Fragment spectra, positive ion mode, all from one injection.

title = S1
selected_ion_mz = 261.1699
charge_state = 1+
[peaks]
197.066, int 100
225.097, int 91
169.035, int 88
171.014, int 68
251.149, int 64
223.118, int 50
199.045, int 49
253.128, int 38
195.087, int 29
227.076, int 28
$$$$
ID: Unknown. Retention time: 347 s.

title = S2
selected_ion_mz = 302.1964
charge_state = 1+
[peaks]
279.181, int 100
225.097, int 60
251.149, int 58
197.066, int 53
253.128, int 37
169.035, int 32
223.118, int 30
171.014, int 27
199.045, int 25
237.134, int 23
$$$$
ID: Unknown. Retention time: 347 s.

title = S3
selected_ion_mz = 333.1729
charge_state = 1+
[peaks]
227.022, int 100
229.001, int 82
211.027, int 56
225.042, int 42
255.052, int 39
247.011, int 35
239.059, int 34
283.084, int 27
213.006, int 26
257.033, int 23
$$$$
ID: No annotation. Retention time: 347 s.

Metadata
Organisms in the study include: Botrytis cinerea, Bacillus subtilis
Acquired on: Q Exactive HF
Study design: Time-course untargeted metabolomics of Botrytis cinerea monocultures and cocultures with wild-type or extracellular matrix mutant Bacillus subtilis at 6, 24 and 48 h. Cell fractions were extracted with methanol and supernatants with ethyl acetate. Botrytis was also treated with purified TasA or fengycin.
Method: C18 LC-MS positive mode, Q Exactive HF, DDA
Title: Botrytis-Bacillus - Interaction
MassIVE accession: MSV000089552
